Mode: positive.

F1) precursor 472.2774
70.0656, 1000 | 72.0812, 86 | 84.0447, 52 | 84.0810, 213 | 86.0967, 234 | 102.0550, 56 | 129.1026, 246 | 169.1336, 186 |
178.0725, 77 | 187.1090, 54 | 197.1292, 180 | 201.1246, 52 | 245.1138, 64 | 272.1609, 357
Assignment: C21H38N5O7+; most likely C21H37N5O7 as [M+H]+. No structure assigned. Class: Polypeptides. (p = 0.97). Retention time: 160 s.
Annotated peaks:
  70.0656 C4H8N+
  72.0812 C4H10N+
  84.0447 C4H6NO+
  84.0810 C5H10N+
  86.0967 C5H12N+
  102.0550 C4H8NO2+
  129.1026 C6H13N2O+
  169.1336 C9H17N2O+
  178.0725 C7H8N5O+
  187.1090 C8H15N2O3+
  197.1292 C10H17N2O2+
  201.1246 C9H17N2O3+
  245.1138 C10H17N2O5+
  272.1609 C12H22N3O4+

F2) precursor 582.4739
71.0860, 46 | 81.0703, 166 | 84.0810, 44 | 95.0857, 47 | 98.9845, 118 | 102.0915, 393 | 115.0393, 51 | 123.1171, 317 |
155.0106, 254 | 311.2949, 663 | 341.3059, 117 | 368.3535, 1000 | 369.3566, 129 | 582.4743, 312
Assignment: Ion formula C34H64NO6+; adduct and structure open. (p = 0.93). Retention time: 497 s.
Annotated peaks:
  71.0860 C5H11+
  81.0703 C6H9+
  84.0810 C5H10N+
  95.0857 C7H11+
  102.0915 C5H12NO+
  115.0393 C5H7O3+
  123.1171 C9H15+
  311.2949 C20H39O2+
  341.3059 C21H41O3+
  368.3535 C23H46NO2+
  582.4743 C34H64NO6+ (precursor)

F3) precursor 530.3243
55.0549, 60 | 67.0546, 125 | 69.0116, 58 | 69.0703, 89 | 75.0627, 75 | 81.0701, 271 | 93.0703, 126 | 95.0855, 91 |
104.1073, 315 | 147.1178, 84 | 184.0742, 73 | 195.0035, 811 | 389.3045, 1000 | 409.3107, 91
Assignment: Ion formula C27H49NO7P+; adduct and structure open. Class: Glycerophospholipids. (p = 0.94). Retention time: 437 s.
Annotated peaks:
  55.0549 C4H7+
  67.0546 C5H7+
  69.0703 C5H9+
  81.0701 C6H9+
  93.0703 C7H9+
  95.0855 C7H11+
  104.1073 C5H14NO+
  147.1178 C11H15+
  184.0742 C5H15NO4P+
  389.3045 C25H41O3+

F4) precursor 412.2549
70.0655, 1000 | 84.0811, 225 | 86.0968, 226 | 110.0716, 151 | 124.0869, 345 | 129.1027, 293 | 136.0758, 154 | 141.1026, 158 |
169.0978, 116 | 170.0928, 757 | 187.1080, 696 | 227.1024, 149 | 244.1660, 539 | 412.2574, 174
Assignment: C19H34N5O5+; most likely C19H33N5O5 as [M+H]+. No structure assigned. Class: Polypeptides. (p = 0.96). Retention time: 25 s.
Possible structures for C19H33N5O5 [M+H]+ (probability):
  CC(NC(=O)C1CCCN1)C(=O)N1CCCC1C(=O)NC(CCCCN)C(=O)O (in silico), p=0.20
  not listed, p=0.80
Annotated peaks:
  70.0655 C4H8N+
  84.0811 C5H10N+
  86.0968 C5H12N+
  110.0716 C5H8N3+
  124.0869 C6H10N3+
  129.1027 C6H13N2O+
  136.0758 C8H10NO+
  141.1026 C7H13N2O+
  169.0978 C8H13N2O2+
  170.0928 C7H12N3O2+
  187.1080 C8H15N2O3+
  227.1024 C10H15N2O4+
  244.1660 C11H22N3O3+
  412.2574 C19H34N5O5+ (precursor)

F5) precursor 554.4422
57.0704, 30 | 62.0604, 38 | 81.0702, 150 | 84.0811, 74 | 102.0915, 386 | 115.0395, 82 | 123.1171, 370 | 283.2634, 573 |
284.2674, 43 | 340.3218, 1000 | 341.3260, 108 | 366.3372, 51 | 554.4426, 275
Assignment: Ion formula C32H60NO6+; adduct and structure open. Class: Fatty Acyls. (p = 0.96). Retention time: 467 s.
Annotated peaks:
  81.0702 C6H9+
  84.0811 C5H10N+
  102.0915 C5H12NO+
  115.0395 C5H7O3+
  123.1171 C9H15+
  283.2634 C18H35O2+
  340.3218 C21H42NO2+
  366.3372 C23H44NO2+
  554.4426 C32H60NO6+ (precursor)

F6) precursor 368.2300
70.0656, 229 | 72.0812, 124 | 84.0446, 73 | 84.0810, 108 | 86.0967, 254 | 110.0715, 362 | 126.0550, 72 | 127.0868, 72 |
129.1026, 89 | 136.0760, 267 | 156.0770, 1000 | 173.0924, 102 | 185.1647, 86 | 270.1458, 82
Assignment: C17H30N5O4+; most likely C17H29N5O4 as [M+H]+. No structure assigned. (p = 0.95). Retention time: 28 s.
Annotated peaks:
  70.0656 C4H8N+
  72.0812 C4H10N+
  84.0446 C4H6NO+
  84.0810 C5H10N+
  86.0967 C5H12N+
  110.0715 C5H8N3+
  126.0550 C6H8NO2+
  127.0868 C6H11N2O+
  129.1026 C6H13N2O+
  136.0760 C8H10NO+
  156.0770 C6H10N3O2+
  173.0924 C7H13N2O3+
  185.1647 C10H21N2O+
  270.1458 C12H20N3O4+ (C5H10N2 lost)

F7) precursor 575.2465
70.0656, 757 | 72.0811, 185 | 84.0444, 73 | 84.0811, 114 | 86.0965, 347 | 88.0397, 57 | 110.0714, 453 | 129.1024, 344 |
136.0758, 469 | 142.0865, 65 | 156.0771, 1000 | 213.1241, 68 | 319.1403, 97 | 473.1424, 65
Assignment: C26H35N6O9+; most likely C26H34N6O9 as [M+H]+. No structure assigned. Class: Polypeptides. (p = 0.98). Retention time: 180 s.
Possible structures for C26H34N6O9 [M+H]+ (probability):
  CC(=O)NC(C(=O)NC(CC(=O)O)C(=O)NC(Cc1ccc(O)cc1)C(=O)NC(Cc1cnc[nH]1)C(=O)O)C(C)C (in silico), p=0.11
  not listed, p=0.89
Annotated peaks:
  70.0656 C4H8N+
  72.0811 C4H10N+
  84.0444 C4H6NO+
  84.0811 C5H10N+
  86.0965 C5H12N+
  88.0397 C3H6NO2+
  110.0714 C5H8N3+
  129.1024 C6H13N2O+
  136.0758 C8H10NO+
  142.0865 C7H12NO2+
  156.0771 C6H10N3O2+
  213.1241 C10H17N2O3+
  473.1424 C20H21N6O8+

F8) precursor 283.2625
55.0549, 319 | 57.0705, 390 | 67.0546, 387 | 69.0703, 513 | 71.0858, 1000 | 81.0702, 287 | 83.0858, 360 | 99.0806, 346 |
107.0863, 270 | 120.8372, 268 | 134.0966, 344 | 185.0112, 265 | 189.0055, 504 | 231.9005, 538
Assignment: Ion formula C18H35O2+; adduct and structure open. (p = 0.92). Retention time: 443 s.
Annotated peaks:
  55.0549 C4H7+
  57.0705 C4H9+
  67.0546 C5H7+
  69.0703 C5H9+
  71.0858 C5H11+
  81.0702 C6H9+
  83.0858 C6H11+
  99.0806 C6H11O+
  107.0863 C8H11+

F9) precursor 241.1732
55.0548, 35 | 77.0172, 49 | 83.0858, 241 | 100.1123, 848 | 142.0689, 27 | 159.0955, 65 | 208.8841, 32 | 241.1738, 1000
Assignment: Putatively N,N'-Dicyclohexylthiourea (C13H24N2S, [M+H]+): S=C(NC1CCCCC1)NC1CCCCC1. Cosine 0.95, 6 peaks. Retention time: 384 s.
Annotated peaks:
  55.0548 C4H7+
  83.0858 C6H11+
  100.1123 C6H14N+
  159.0955 C7H15N2S+ (C6H10 lost)
  241.1738 C13H25N2S+ (precursor)

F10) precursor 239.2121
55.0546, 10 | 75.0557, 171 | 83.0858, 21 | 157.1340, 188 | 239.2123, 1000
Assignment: C14H27N2O+; most likely C14H26N2O as [M+H]+. No structure assigned. (p = 0.96). Retention time: 288 s.
Annotated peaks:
  55.0546 C4H7+
  75.0557 C2H7N2O+
  83.0858 C6H11+
  157.1340 C8H17N2O+ (C6H10 lost)
  239.2123 C14H27N2O+ (precursor)

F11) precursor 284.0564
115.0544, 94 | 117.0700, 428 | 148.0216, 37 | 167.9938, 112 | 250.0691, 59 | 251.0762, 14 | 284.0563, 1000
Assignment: C16H14NS2+; most likely C16H13NS2 as [M+H]+. No structure assigned. (p = 0.77). Retention time: 391 s.
Annotated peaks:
  115.0544 C9H7+
  117.0700 C9H9+
  148.0216 C8H6NS+
  167.9938 C7H6NS2+
  250.0691 C16H12NS+ (H2S lost)
  284.0563 C16H14NS2+ (precursor)

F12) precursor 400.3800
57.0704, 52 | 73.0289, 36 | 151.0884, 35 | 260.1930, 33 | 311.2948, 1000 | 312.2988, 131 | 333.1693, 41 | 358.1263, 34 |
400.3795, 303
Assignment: Ion formula C24H50NO3+; adduct and structure open. (p = 0.98). Retention time: 463 s.
Possible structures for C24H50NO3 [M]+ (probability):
  2-hydroxyethyl-dimethyl-(2-octadecanoyloxyethyl)azanium, CCCCCCCCCCCCCCCCCC(=O)OCC[N+](C)(C)CCO, p=0.42
  not listed, p=0.58
Annotated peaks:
  57.0704 C4H9+
  311.2948 C20H39O2+ (C4H11NO lost)
  400.3795 C24H50NO3+ (precursor)

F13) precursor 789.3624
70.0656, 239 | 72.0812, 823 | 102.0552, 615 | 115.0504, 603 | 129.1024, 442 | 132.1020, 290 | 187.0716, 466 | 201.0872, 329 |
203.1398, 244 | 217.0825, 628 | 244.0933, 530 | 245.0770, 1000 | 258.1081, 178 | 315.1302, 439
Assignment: C32H53N8O15+; most likely C32H52N8O15 as [M+H]+. No structure assigned. (p = 0.95). Retention time: 223 s.
Annotated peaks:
  70.0656 C4H8N+
  72.0812 C4H10N+
  102.0552 C4H8NO2+
  115.0504 C4H7N2O2+
  129.1024 C6H13N2O+
  132.1020 C6H14NO2+
  187.0716 C7H11N2O4+
  201.0872 C8H13N2O4+
  203.1398 C9H19N2O3+
  217.0825 C8H13N2O5+
  244.0933 C9H14N3O5+
  245.0770 C9H13N2O6+
  258.1081 C10H16N3O5+

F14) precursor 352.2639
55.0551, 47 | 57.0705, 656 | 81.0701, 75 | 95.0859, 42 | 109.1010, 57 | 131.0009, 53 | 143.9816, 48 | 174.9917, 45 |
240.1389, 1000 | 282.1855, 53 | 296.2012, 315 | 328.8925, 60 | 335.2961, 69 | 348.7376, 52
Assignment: Tentative composition C24H34NO+. (p = 0.85). Retention time: 493 s.
Annotated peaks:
  55.0551 C4H7+
  57.0705 C4H9+
  81.0701 C6H9+
  95.0859 C7H11+
  109.1010 C8H13+
  240.1389 C16H18NO+
  282.1855 C19H24NO+ (C5H10 lost)
  296.2012 C20H26NO+ (C4H8 lost)

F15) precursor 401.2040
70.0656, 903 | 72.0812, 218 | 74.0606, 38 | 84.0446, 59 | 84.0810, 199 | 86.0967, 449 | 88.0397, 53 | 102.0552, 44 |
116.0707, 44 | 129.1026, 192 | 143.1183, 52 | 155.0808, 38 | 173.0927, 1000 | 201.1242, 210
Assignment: C17H29N4O7+; most likely C17H28N4O7 as [M+H]+. No structure assigned. Class: Polypeptides. (p = 0.98). Retention time: 149 s.
Possible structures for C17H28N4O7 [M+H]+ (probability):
  CC(C)CC(N)C(=O)NC(CC(=O)O)C(=O)N1CCCC1C(=O)NCC(=O)O (in silico), p=0.05
  CC(C)CC(NC(=O)C(N)CC(=O)O)C(=O)N1CCCC1C(=O)NCC(=O)O (in silico), p=0.04
  CCC(C)C(NC(=O)C(N)CC(=O)O)C(=O)N1CCCC1C(=O)NCC(=O)O (in silico), p=0.03
  not listed, p=0.88
Annotated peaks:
  70.0656 C4H8N+
  72.0812 C4H10N+
  84.0446 C4H6NO+
  84.0810 C5H10N+
  86.0967 C5H12N+
  88.0397 C3H6NO2+
  102.0552 C4H8NO2+
  116.0707 C5H10NO2+
  129.1026 C6H13N2O+
  143.1183 C7H15N2O+
  173.0927 C7H13N2O3+
  201.1242 C9H17N2O3+

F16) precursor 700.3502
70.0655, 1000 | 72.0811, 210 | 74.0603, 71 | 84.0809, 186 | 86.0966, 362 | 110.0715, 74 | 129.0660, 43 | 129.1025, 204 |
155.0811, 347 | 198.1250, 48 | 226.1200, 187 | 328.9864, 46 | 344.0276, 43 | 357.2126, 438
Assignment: Ion formula C30H50N7O12+; adduct and structure open. Class: Carboxylic acids and derivatives. (p = 0.99). Retention time: 269 s.
Annotated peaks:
  70.0655 C4H8N+
  72.0811 C4H10N+
  74.0603 C3H8NO+
  84.0809 C5H10N+
  86.0966 C5H12N+
  110.0715 C5H8N3+
  129.0660 C5H9N2O2+
  129.1025 C6H13N2O+
  155.0811 C7H11N2O2+
  198.1250 C9H16N3O2+

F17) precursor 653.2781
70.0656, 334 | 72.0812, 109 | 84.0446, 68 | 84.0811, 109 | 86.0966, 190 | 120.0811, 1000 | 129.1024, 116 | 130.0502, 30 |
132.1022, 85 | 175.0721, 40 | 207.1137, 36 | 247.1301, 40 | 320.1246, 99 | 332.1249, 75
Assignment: Ion formula C28H41N6O12+; adduct and structure open. (p = 0.97). Retention time: 265 s.
Annotated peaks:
  70.0656 C4H8N+
  72.0812 C4H10N+
  84.0446 C4H6NO+
  84.0811 C5H10N+
  86.0966 C5H12N+
  120.0811 C8H10N+
  129.1024 C6H13N2O+
  132.1022 C6H14NO2+
  320.1246 C15H18N3O5+
  332.1249 C16H18N3O5+

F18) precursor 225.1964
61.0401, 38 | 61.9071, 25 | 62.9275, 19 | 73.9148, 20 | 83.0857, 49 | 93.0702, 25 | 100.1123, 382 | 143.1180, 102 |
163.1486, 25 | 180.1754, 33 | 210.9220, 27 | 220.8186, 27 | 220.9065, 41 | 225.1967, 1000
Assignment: Best structure, with high confidence: Dicyclohexylurea, O=C(NC1CCCCC1)NC1CCCCC1 (C13H24N2O, [M+H]+). Class: Organic carbonic acids and derivatives. (p = 0.93). Retention time: 518 s.
Possible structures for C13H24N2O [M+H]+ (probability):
  Dicyclohexylurea, O=C(NC1CCCCC1)NC1CCCCC1, p=0.93
  not listed, p=0.07
Annotated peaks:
  83.0857 C6H11+
  93.0702 C7H9+
  100.1123 C6H14N+
  143.1180 C7H15N2O+ (C6H10 lost)
  163.1486 C12H19+ (CH6N2O lost)
  180.1754 C12H22N+ (CH3NO lost)
  225.1967 C13H25N2O+ (precursor)

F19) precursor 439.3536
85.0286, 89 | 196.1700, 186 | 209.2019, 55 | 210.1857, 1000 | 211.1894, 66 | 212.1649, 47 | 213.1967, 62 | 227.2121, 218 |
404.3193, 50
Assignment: Ion formula C25H47N2O4+; adduct and structure open. (p = 0.94). Retention time: 391 s.
Annotated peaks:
  85.0286 C4H5O2+
  196.1700 C12H22NO+
  209.2019 C13H25N2+
  210.1857 C13H24NO+
  212.1649 C12H22NO2+
  213.1967 C12H25N2O+
  227.2121 C13H27N2O+

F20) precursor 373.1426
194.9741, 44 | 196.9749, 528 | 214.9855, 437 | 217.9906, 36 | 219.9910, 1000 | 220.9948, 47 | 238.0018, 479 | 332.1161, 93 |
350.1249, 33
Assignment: No confident match or formula. Retention time: 539 s.

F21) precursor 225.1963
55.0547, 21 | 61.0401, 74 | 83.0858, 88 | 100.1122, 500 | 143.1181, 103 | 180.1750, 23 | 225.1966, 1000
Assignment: Best structure, with high confidence: Dicyclohexylurea, O=C(NC1CCCCC1)NC1CCCCC1 (C13H24N2O, [M+H]+). Class: Organic carbonic acids and derivatives. (p = 0.98). Retention time: 345 s.
Possible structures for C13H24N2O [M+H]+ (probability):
  Dicyclohexylurea, O=C(NC1CCCCC1)NC1CCCCC1, p=0.98
  not listed, p=0.02
Annotated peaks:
  55.0547 C4H7+
  83.0858 C6H11+
  100.1122 C6H14N+
  143.1181 C7H15N2O+ (C6H10 lost)
  180.1750 C12H22N+ (CH3NO lost)
  225.1966 C13H25N2O+ (precursor)

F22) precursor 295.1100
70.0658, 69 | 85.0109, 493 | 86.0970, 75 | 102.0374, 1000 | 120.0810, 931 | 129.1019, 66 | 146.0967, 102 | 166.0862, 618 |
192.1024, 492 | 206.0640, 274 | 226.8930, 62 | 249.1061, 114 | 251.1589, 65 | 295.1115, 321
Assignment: C14H19N2O3S+; most likely C14H18N2O3S as [M+H]+. No structure assigned. Class: Carboxylic acids and derivatives. (p = 0.91). Retention time: 259 s.
Possible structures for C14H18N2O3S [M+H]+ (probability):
  CC1NC(C(=O)NC(Cc2ccccc2)C(=O)O)CS1, p=0.20
  not listed, p=0.80
Annotated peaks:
  70.0658 C4H8N+
  85.0109 C4H5S+
  86.0970 C5H12N+
  102.0374 C4H8NS+
  120.0810 C8H10N+
  129.1019 C6H13N2O+
  146.0967 C10H12N+
  166.0862 C9H12NO2+
  192.1024 C11H14NO2+
  206.0640 C11H12NOS+ (C3H7NO2 lost)
  249.1061 C13H17N2OS+ (CH2O2 lost)
  295.1115 C14H19N2O3S+ (precursor)

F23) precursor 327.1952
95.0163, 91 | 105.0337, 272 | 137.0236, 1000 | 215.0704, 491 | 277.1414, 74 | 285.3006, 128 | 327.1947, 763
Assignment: Best structure, with high confidence: Octabenzone, CCCCCCCCOc1ccc(C(=O)c2ccccc2)c(O)c1 (C21H26O3, [M+H]+). Class: Benzene and substituted derivatives. (p = 0.92). Retention time: 515 s.
Possible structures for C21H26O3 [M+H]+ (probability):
  Octabenzone, CCCCCCCCOc1ccc(C(=O)c2ccccc2)c(O)c1, p=0.92
  not listed, p=0.08
Annotated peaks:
  105.0337 C7H5O+ benzoyl
  137.0236 C7H5O3+
  215.0704 C13H11O3+
  327.1947 C21H27O3+ (precursor)

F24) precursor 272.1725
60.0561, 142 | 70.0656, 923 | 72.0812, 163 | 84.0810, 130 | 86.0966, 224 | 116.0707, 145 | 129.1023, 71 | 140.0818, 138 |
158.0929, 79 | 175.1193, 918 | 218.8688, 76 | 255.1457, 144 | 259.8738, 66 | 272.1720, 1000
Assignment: C11H22N5O3+; most likely C11H21N5O3 as [M+H]+. No structure assigned. Class: Carboxylic acids and derivatives. (p = 0.98). Retention time: 147 s.
Possible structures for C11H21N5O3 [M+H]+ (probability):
  NC(N)=NCCCC(N)C(=O)OC(=O)C1CCCN1, p=0.17
  NC(N)=NCCCC(N)C(=O)N1CCCC1C(=O)O, p=0.08
  Prolylarginine, N=C(N)NCCCC(NC(=O)C1CCCN1)C(=O)O, p=0.03
  not listed, p=0.72
Annotated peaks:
  70.0656 C4H8N+
  72.0812 C4H10N+
  84.0810 C5H10N+
  86.0966 C5H12N+
  116.0707 C5H10NO2+
  129.1023 C6H13N2O+
  140.0818 C6H10N3O+
  158.0929 C6H12N3O2+
  175.1193 C6H15N4O2+ (C5H7NO lost)
  255.1457 C11H19N4O3+ (NH3 lost)
  272.1720 C11H22N5O3+ (precursor)

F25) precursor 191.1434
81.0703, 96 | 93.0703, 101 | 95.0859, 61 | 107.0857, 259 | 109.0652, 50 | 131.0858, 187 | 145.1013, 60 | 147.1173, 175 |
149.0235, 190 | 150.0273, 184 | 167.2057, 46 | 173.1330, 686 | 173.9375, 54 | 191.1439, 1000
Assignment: Ion formula C13H19O+; adduct and structure open. (p = 1.00). Retention time: 501 s.
Annotated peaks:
  81.0703 C6H9+
  93.0703 C7H9+ (C6H10O lost)
  95.0859 C7H11+ (C6H8O lost)
  107.0857 C8H11+ (C5H8O lost)
  109.0652 C7H9O+ (C6H10 lost)
  131.0858 C10H11+ (C3H8O lost)
  145.1013 C11H13+ (C2H6O lost)
  147.1173 C11H15+ (C2H4O lost)
  173.1330 C13H17+ (H2O lost)
  191.1439 C13H19O+ (precursor)

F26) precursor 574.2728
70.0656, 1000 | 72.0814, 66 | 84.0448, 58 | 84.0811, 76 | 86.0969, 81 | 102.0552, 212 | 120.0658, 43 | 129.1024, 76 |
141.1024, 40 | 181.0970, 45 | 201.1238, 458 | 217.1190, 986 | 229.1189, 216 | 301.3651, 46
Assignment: Ion formula C24H40N5O11+; adduct and structure open. Class: Polypeptides. (p = 0.91). Retention time: 165 s.
Annotated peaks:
  70.0656 C4H8N+
  72.0814 C4H10N+
  84.0448 C4H6NO+
  84.0811 C5H10N+
  86.0969 C5H12N+
  102.0552 C4H8NO2+
  120.0658 C4H10NO3+
  129.1024 C6H13N2O+
  141.1024 C7H13N2O+
  181.0970 C9H13N2O2+
  201.1238 C9H17N2O3+
  217.1190 C9H17N2O4+
  229.1189 C10H17N2O4+

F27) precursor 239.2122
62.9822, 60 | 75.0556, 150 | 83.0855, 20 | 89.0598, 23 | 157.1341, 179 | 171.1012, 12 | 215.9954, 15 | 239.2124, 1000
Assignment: C14H27N2O+; most likely C14H26N2O as [M+H]+. No structure assigned. (p = 0.94). Retention time: 706 s.
Annotated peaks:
  75.0556 C2H7N2O+
  83.0855 C6H11+
  157.1341 C8H17N2O+ (C6H10 lost)
  239.2124 C14H27N2O+ (precursor)

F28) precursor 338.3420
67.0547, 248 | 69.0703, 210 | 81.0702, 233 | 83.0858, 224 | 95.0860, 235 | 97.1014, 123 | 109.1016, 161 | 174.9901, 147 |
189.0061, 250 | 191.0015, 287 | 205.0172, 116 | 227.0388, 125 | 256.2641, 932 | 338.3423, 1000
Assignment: Ion formula C22H44NO+; adduct and structure open. (p = 0.92). Retention time: 494 s.
Annotated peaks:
  67.0547 C5H7+
  69.0703 C5H9+
  81.0702 C6H9+
  83.0858 C6H11+
  95.0860 C7H11+
  97.1014 C7H13+
  109.1016 C8H13+
  256.2641 C16H34NO+ (C6H10 lost)
  338.3423 C22H44NO+ (precursor)

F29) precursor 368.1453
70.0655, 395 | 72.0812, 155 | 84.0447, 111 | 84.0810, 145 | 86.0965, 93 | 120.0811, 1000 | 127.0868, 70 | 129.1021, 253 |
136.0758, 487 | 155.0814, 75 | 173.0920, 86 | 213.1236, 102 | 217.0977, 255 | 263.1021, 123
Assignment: C16H22N3O7+; most likely C16H21N3O7 as [M+H]+. No structure assigned. (p = 0.93). Retention time: 44 s.
Annotated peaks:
  70.0655 C4H8N+
  72.0812 C4H10N+
  84.0447 C4H6NO+
  84.0810 C5H10N+
  86.0965 C5H12N+
  120.0811 C8H10N+
  127.0868 C6H11N2O+
  129.1021 C6H13N2O+
  136.0758 C8H10NO+
  155.0814 C7H11N2O2+
  173.0920 C7H13N2O3+
  213.1236 C10H17N2O3+
  217.0977 C12H13N2O2+

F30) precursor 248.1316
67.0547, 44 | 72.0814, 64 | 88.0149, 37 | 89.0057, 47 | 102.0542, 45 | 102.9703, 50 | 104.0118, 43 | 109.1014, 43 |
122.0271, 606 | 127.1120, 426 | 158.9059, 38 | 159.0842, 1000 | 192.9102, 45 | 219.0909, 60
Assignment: C11H22NO3S+; most likely C11H21NO3S as [M+H]+. No structure assigned. Class: Carboxylic acids and derivatives. (p = 0.98). Retention time: 251 s.
Possible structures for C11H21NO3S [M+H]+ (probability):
  CCCCCC(=O)CCSCC(N)C(=O)O (in silico), p=0.10
  not listed, p=0.90
Annotated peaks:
  67.0547 C5H7+
  72.0814 C4H10N+
  89.0057 C3H5OS+
  102.0542 C4H8NO2+
  109.1014 C8H13+
  122.0271 C3H8NO2S+
  127.1120 C8H15O+
  159.0842 C8H15OS+ (C3H7NO2 lost)

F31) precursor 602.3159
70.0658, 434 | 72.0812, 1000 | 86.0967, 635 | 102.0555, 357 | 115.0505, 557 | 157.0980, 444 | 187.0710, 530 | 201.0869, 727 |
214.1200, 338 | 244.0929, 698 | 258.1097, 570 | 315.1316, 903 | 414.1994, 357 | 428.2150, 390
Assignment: C25H44N7O10+; most likely C25H43N7O10 as [M+H]+. No structure assigned. Class: Polypeptides. (p = 0.98). Retention time: 173 s.
Annotated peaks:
  70.0658 C4H8N+
  72.0812 C4H10N+
  86.0967 C5H12N+
  102.0555 C4H8NO2+
  115.0505 C4H7N2O2+
  157.0980 C7H13N2O2+
  187.0710 C7H11N2O4+
  201.0869 C8H13N2O4+
  244.0929 C9H14N3O5+
  414.1994 C17H28N5O7+
  428.2150 C18H30N5O7+

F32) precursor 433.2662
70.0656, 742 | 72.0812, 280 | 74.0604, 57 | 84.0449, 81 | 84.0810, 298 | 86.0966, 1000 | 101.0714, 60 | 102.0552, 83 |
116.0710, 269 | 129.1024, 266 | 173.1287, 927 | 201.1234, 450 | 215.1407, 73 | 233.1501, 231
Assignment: C19H37N4O7+; most likely C19H36N4O7 as [M+H]+. No structure assigned. (p = 0.96). Retention time: 158 s.
Possible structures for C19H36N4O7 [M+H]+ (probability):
  CC(C)CC(NC(=O)C(NC(=O)C(N)C(C)O)C(C)C)C(=O)NC(C(=O)O)C(C)O (in silico), p=0.08
  CCC(C)C(NC(=O)C(NC(=O)C(N)C(C)O)C(C)C)C(=O)NC(C(=O)O)C(C)O (in silico), p=0.03
  not listed, p=0.89
Annotated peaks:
  70.0656 C4H8N+
  72.0812 C4H10N+
  74.0604 C3H8NO+
  84.0449 C4H6NO+
  84.0810 C5H10N+
  86.0966 C5H12N+
  101.0714 C4H9N2O+
  102.0552 C4H8NO2+
  116.0710 C5H10NO2+
  129.1024 C6H13N2O+
  173.1287 C8H17N2O2+
  201.1234 C9H17N2O3+
  233.1501 C10H21N2O4+

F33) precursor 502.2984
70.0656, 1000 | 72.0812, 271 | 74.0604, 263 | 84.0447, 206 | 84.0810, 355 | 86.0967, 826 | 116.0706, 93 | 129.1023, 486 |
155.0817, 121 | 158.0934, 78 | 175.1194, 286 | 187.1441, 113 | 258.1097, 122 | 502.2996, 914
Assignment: Ion formula C21H40N7O7+; adduct and structure open. Class: Carboxylic acids and derivatives. (p = 0.95). Retention time: 163 s.
Annotated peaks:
  70.0656 C4H8N+
  72.0812 C4H10N+
  74.0604 C3H8NO+
  84.0447 C4H6NO+
  84.0810 C5H10N+
  86.0967 C5H12N+
  116.0706 C5H10NO2+
  129.1023 C6H13N2O+
  155.0817 C7H11N2O2+
  158.0934 C6H12N3O2+
  175.1194 C6H15N4O2+
  187.1441 C9H19N2O2+
  502.2996 C21H40N7O7+ (precursor)

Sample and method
Sample origin: Mus musculus
Instrument: Q Exactive
Preparation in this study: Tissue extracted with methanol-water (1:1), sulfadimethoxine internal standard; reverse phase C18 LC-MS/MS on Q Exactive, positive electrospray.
Extract: methanol-water (1:1)
Method: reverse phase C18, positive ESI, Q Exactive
Material: duodenum
Title: ABX 3D Mouse Plates 1-16
